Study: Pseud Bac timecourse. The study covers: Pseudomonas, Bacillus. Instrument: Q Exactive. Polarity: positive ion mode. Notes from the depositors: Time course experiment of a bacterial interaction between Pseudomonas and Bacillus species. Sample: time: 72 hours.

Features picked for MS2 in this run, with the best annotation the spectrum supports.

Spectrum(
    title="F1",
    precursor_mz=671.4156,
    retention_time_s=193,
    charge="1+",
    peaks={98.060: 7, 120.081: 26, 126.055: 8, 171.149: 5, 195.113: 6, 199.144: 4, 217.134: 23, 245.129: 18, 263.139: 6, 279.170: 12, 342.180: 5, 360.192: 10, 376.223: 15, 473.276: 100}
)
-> C35H55N6O7+; most likely C35H54N6O7 as [M+H]+. No structure assigned.
Chance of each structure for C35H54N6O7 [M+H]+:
  CC(C)CC(NC(=O)C(Cc1ccccc1)NC(=O)C1CCCN1C(=O)C1CCCN1C(=O)C(NC(=O)C(N)C(C)C)C(C)C)C(=O)O, p=47%
  CCC(C)C(NC(=O)C(Cc1ccccc1)NC(=O)C1CCCN1C(=O)C1CCCN1C(=O)C(NC(=O)C(N)C(C)C)C(C)C)C(=O)O (in silico), p=3%
  not listed, p=50%

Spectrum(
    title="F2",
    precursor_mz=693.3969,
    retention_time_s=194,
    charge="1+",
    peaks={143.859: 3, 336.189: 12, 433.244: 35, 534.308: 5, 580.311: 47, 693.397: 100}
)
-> C35H54N6NaO7+; most likely C35H54N6O7 as [M+Na]+. No structure assigned.
Chance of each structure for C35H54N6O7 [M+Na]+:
  CC(C)CC(NC(=O)C(Cc1ccccc1)NC(=O)C1CCCN1C(=O)C1CCCN1C(=O)C(NC(=O)C(N)C(C)C)C(C)C)C(=O)O, p=45%
  CCC(C)C(NC(=O)C(Cc1ccccc1)NC(=O)C1CCCN1C(=O)C1CCCN1C(=O)C(NC(=O)C(N)C(C)C)C(C)C)C(=O)O (in silico), p=5%
  not listed, p=50%

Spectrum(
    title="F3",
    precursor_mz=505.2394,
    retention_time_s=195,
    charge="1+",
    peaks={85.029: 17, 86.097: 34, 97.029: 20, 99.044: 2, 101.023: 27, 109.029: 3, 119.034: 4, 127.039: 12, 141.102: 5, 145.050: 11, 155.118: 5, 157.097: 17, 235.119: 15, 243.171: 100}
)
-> Ion formula C22H37N2O11+; adduct and structure open.

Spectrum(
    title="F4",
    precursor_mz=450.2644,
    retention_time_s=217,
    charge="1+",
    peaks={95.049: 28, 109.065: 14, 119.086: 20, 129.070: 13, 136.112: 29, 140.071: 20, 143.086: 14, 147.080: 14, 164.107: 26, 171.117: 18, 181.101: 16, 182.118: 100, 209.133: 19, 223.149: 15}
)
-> Ion formula C28H36NO4+; adduct and structure open.

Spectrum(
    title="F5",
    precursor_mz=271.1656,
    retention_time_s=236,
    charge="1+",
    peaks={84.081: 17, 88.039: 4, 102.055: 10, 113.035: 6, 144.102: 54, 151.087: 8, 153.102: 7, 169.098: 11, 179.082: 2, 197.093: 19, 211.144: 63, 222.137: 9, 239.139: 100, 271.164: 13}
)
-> C13H23N2O4+; most likely C13H22N2O4 as [M+H]+. No structure assigned.

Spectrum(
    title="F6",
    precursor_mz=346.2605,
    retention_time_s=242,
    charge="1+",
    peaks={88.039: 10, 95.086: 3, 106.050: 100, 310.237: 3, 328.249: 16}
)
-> C18H36NO5+; most likely C18H35NO5 as [M+H]+. No structure assigned. Likely class: Carboxylic acids and derivatives.

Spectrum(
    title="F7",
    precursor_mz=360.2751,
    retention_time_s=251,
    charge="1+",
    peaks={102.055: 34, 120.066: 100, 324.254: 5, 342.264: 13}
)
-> C19H38NO5+; most likely C19H37NO5 as [M+H]+. No structure assigned. Likely class: Carboxylic acids and derivatives.
Chance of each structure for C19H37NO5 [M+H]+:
  CC(O)C(NC(=O)CCCCCCCCCCCCCCO)C(=O)O (in silico), p=9%
  CCCCCCCCCCCCC(O)CC(=O)NC(C(=O)O)C(C)O (in silico), p=5%
  4-hydroxy-2-(3-hydroxypentadecanoylamino)butanoic acid, CCCCCCCCCCCCC(O)CC(=O)NC(CCO)C(=O)O (in silico), p=3%
  not listed, p=83%

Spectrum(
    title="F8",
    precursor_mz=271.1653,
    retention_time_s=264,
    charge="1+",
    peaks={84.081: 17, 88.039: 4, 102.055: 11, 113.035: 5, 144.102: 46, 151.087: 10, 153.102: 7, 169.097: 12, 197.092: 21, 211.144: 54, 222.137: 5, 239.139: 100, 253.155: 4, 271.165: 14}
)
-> C13H23N2O4+; most likely C13H22N2O4 as [M+H]+. No structure assigned.

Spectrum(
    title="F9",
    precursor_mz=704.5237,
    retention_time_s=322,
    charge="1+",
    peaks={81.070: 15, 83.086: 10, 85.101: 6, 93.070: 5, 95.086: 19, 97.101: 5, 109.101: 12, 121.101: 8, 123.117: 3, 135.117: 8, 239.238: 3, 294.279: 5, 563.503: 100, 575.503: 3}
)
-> Lipid: PE 33:1 (C38H74NO8P, [M+H]+). Only the total of carbons and double bonds is known.

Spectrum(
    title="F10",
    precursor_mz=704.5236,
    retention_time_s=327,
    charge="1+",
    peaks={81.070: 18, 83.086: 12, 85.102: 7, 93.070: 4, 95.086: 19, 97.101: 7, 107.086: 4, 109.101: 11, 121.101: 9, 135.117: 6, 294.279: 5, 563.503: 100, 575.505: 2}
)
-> Fragments are those of a phosphatidylethanolamine. Mass fits PE 33:1, C38H74NO8P, as [M+H]+.

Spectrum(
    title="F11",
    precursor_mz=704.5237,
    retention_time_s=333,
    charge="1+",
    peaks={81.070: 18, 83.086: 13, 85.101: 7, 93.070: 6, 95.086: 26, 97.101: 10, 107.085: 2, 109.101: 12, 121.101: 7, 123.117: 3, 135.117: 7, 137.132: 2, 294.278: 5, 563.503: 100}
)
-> Fragments are those of a phosphatidylethanolamine. Mass fits PE 33:1, C38H74NO8P, as [M+H]+.

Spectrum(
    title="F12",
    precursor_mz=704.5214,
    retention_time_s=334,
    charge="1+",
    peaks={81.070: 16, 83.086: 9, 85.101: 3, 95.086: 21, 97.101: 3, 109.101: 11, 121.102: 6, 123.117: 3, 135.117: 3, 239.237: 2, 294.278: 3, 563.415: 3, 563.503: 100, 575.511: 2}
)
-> Lipid: PE 33:1 (C38H74NO8P, [M+H]+).

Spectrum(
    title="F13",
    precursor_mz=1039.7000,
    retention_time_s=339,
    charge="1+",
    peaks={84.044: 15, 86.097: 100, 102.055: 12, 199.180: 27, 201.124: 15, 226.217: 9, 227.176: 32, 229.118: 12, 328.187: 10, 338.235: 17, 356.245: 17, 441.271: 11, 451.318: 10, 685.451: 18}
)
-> Surfactin B, CC(C)CCCCCCCCC1CC(=O)NC(CCC(=O)O)C(=O)NC(CC(C)C)C(=O)NC(CC(C)C)C(=O)NC(C(C)C)C(=O)NC(CC(=O)O)C(=O)NC(CC(C)C)C(=O)NC(CC(C)C)C(=O)O1 or a close isomer (C52H91N7O13, [M+NH4]+).
Chance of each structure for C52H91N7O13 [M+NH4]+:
  Surfactin B, CC(C)CCCCCCCCC1CC(=O)NC(CCC(=O)O)C(=O)NC(CC(C)C)C(=O)NC(CC(C)C)C(=O)NC(C(C)C)C(=O)NC(CC(=O)O)C(=O)NC(CC(C)C)C(=O)NC(CC(C)C)C(=O)O1, p=17%
  Surfactin, CCCCCCCCCCCC1CC(=O)NC(CCC(=O)O)C(=O)NC(CC(C)C)C(=O)NC(CC(C)C)C(=O)NC(C(C)C)C(=O)NC(CC(=O)O)C(=O)NC(CC(C)C)C(=O)NC(CC(C)C)C(=O)O1, p=9%
  CCC(C)C1NC(=O)C(CC(C)C)NC(=O)C(CC(=O)O)NC(=O)C(C(C)C)NC(=O)C(CC(C)C)NC(=O)C(CC(C)C)NC(=O)C(CCC(=O)O)NC(=O)CC(CCCCCCCCC(C)C)OC1=O, p=6%
  CCC(C)CCCCCCCC1CC(=O)NC(CCC(=O)O)C(=O)NC(CC(C)C)C(=O)NC(CC(C)C)C(=O)NC(C(C)C)C(=O)NC(CC(=O)O)C(=O)NC(CC(C)C)C(=O)NC(CC(C)C)C(=O)O1, p=4%
  not listed, p=64%

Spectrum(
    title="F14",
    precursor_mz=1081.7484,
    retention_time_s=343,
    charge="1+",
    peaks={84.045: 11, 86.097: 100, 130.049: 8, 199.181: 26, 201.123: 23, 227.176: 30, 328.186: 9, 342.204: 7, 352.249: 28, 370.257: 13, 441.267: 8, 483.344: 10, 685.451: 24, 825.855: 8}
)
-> C55H101N8O13+; most likely C55H97N7O13 as [M+NH4]+. No structure assigned.

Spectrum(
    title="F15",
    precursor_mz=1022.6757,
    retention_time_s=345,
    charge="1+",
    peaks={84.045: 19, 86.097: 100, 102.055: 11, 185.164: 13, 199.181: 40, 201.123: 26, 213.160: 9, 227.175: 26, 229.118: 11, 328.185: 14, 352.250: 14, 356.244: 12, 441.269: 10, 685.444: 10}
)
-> C52H92N7O13+; most likely C52H91N7O13 as [M+H]+. No structure assigned.
Chance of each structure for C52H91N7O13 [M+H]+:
  CC(C)CCCCCCCCCC1CC(=O)NC(CCC(=O)O)C(=O)NC(CC(C)C)C(=O)NC(CC(C)C)C(=O)NC(C(C)C)C(=O)NC(CC(=O)O)C(=O)NC(CC(C)C)C(=O)NC(C(C)C)C(=O)O1, p=44%
  CCC(C)CCCCCCCCC1CC(=O)NC(CCC(=O)O)C(=O)NC(CC(C)C)C(=O)NC(CC(C)C)C(=O)NC(C(C)C)C(=O)NC(CC(=O)O)C(=O)NC(CC(C)C)C(=O)NC(C(C)C)C(=O)O1, p=12%
  CCCCCCCCCCCCCC1OC(=O)C(CC(C)C)NC(=O)C(CC(C)C)NC(=O)C(CC(=O)O)NC(=O)C(C(C)C)NC(=O)C(CC(C)C)NC(=O)C(C(C)C)NC(=O)C(CCC(=O)O)NC1=O, p=4%
  not listed, p=40%

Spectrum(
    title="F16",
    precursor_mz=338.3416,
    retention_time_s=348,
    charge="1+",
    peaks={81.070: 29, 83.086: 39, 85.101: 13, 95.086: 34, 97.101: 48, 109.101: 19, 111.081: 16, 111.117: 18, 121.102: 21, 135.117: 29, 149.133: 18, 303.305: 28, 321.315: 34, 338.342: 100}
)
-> Ion formula C22H44NO+; adduct and structure open.

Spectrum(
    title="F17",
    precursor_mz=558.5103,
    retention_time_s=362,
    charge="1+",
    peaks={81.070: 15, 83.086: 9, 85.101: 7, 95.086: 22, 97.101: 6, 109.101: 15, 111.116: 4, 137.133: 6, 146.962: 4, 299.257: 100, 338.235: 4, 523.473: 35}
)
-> Lipid: DG 15:0_15:0 (C33H64O5, [M+NH4]+).

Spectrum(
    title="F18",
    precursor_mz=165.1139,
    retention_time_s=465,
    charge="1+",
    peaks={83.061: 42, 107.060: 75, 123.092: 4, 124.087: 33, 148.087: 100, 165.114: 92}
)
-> Ion formula C8H13N4+; adduct and structure open.
